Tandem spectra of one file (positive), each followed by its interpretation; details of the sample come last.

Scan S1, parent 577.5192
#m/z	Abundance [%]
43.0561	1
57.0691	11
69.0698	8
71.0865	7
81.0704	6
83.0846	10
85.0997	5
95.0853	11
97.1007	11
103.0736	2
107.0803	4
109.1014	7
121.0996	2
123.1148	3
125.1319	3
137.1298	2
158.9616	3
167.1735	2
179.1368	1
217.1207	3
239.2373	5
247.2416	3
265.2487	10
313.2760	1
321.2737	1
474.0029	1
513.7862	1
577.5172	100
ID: Ion formula C37H69O4+; adduct and structure open. Class: Glycerolipids. (p = 1.00). Observed at 51.6 min.

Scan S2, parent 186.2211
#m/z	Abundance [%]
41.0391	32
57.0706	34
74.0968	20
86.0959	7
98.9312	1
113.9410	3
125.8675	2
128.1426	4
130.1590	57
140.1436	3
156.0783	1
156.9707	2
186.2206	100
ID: Ion formula C12H28N+; adduct and structure open. Class: Organonitrogen compounds. (p = 1.00). Observed at 51.7 min.

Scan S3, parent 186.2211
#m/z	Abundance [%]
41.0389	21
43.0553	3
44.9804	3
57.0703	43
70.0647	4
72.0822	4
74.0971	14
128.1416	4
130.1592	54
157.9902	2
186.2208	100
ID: Ion formula C12H28N+; adduct and structure open. Class: Organonitrogen compounds. (p = 1.00). Observed at 51.7 min.

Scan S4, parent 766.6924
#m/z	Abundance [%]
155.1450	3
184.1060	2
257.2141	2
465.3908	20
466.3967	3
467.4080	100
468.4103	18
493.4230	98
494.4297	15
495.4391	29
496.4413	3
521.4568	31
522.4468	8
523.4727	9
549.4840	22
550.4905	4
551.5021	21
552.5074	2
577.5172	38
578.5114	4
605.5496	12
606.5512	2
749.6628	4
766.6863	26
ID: Lipid: TG 44:1 (C47H88O6, [M+NH4]+). Only the total of carbons and double bonds is known. Observed at 51.8 min.

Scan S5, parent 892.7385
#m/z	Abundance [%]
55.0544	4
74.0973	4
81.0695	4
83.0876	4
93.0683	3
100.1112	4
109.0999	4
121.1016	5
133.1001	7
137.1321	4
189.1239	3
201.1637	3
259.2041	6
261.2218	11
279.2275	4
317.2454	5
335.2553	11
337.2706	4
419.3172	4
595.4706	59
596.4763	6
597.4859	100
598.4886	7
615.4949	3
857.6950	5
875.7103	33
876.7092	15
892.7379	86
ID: Level 3: TG 54:8 | C57H94O6 | [M+NH4]+. Observed at 51.8 min.

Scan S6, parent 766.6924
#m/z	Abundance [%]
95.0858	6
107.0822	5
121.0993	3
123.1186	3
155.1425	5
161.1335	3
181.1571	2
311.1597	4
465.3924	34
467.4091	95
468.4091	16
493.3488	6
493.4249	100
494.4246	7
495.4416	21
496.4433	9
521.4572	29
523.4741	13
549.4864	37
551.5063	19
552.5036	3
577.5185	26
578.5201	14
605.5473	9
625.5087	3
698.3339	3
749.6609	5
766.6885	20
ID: [M+NH4]+ of TG 44:1, C47H88O6 (rule-based lipid annotation). Observed at 51.8 min.

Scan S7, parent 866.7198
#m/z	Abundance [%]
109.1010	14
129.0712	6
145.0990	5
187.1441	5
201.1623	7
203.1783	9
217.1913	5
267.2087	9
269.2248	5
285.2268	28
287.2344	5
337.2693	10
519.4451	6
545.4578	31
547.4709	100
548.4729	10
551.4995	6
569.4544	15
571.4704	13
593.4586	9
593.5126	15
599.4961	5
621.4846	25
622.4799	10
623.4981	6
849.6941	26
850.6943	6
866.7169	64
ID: Ion formula C55H96NO6+; adduct and structure open. Class: Glycerolipids. (p = 0.92). Observed at 51.8 min.

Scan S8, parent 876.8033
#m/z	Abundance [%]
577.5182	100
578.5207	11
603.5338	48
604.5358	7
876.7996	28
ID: triacylglycerol; TG 52:2; C55H102O6; [M+NH4]+. Observed at 51.9 min.

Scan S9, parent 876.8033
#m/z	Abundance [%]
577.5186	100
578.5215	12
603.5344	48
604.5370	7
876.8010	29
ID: triacylglycerol; TG 52:2; C55H102O6; [M+NH4]+. Observed at 52.0 min.

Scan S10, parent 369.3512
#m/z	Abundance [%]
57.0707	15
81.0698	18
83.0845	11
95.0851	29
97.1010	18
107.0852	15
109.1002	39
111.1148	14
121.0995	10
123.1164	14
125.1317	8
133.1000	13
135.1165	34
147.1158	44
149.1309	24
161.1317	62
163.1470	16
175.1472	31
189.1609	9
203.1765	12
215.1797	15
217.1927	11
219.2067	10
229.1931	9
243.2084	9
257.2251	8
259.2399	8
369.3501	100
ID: Ion formula C27H45+; adduct and structure open. Class: Steroids and steroid derivatives. (p = 1.00). Observed at 52.1 min.

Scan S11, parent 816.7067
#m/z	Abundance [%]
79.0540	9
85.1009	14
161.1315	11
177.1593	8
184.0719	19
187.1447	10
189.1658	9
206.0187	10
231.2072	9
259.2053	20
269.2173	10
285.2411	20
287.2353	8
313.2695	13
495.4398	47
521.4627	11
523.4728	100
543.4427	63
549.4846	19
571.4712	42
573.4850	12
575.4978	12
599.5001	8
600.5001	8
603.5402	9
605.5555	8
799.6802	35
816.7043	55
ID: Lipid: TG 48:4 (C51H90O6, [M+NH4]+). Sum composition; the individual chains are not resolved. Observed at 52.1 min.

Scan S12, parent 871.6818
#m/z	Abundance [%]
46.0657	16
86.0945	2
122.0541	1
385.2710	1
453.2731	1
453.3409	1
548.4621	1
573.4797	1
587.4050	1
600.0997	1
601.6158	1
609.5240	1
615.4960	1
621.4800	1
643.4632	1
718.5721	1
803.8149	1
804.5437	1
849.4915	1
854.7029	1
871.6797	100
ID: No confident match or formula. Observed at 52.1 min.

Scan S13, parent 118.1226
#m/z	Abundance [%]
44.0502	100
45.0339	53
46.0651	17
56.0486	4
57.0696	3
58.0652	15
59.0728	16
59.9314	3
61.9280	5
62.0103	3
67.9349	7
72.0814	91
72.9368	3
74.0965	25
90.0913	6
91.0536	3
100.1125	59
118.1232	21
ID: Level 2: N,N-Diethylethanolamine | C6H15NO | [M+H]+ | C(C)N(CC)CCO. Observed at 52.1 min.

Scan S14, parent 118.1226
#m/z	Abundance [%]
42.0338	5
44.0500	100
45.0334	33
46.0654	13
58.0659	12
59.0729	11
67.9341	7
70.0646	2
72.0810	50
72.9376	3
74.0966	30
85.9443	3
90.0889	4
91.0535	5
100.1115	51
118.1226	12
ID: N,N-Diethylethanolamine, C6H15NO, [M+H]+, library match (level 2). SMILES CCN(CC)CCO. Class: Organonitrogen compounds. Observed at 52.2 min.

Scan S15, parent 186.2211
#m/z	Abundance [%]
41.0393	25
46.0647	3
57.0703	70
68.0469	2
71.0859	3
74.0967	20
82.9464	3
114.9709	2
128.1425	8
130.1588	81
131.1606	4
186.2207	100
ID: Ion formula C12H28N+; adduct and structure open. Class: Organonitrogen compounds. (p = 1.00). Observed at 52.3 min.

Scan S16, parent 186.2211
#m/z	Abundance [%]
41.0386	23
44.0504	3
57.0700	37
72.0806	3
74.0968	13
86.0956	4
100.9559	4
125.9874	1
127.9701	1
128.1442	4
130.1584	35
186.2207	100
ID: C12H27N, seen as [M+H]+. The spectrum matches Tributylamine, CCCCN(CCCC)CCCC (MSI level 2). Isomers are not excluded. Observed at 52.3 min.

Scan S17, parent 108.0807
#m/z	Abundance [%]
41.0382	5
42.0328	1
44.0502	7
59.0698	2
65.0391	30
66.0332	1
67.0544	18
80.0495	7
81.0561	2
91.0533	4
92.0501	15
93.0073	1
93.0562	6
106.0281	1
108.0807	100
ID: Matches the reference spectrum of 2,6-Dimethylpyridine. Formula C7H9N, ion [M+H]+, structure n1c(C)cccc1C. Stereochemistry is not determined. Observed at 52.3 min.

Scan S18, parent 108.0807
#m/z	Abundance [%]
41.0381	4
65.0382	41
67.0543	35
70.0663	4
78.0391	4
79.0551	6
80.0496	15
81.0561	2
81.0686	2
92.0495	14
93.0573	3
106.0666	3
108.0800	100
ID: Level 2: 2,6-Dimethylpyridine | C7H9N | [M+H]+ | Cc1cccc(C)n1 Alternative with the same formula: 3,5-Dimethylpyridine (Cc1cncc(C)c1). Compound class: Organoheterocyclic compounds / Pyridines and derivatives. Observed at 52.4 min.

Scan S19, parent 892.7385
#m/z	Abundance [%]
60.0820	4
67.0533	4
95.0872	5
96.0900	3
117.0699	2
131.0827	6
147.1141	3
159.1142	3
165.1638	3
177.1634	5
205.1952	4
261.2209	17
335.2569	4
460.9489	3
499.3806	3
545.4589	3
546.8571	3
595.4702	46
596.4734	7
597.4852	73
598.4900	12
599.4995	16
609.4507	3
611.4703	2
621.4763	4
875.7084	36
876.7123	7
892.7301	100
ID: [M+NH4]+ of TG 54:8, C57H94O6 (rule-based lipid annotation). Only the total of carbons and double bonds is known. Observed at 52.4 min.

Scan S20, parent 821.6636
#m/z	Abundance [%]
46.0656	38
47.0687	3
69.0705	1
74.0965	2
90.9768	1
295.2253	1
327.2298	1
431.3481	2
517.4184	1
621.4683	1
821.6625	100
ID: No confident match or formula. Observed at 52.5 min.

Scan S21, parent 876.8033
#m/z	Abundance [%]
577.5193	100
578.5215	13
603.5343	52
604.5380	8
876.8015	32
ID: Lipid: TG 52:2 (C55H102O6, [M+NH4]+). Sum composition; the individual chains are not resolved. Observed at 52.5 min.

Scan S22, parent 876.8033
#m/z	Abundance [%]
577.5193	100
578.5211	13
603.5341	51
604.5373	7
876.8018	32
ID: Level 3: TG 52:2 | C55H102O6 | [M+NH4]+. Observed at 52.6 min.

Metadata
Organism or sample type: Homo sapiens
MS platform: 6545 Q-TOF LC/MS
Study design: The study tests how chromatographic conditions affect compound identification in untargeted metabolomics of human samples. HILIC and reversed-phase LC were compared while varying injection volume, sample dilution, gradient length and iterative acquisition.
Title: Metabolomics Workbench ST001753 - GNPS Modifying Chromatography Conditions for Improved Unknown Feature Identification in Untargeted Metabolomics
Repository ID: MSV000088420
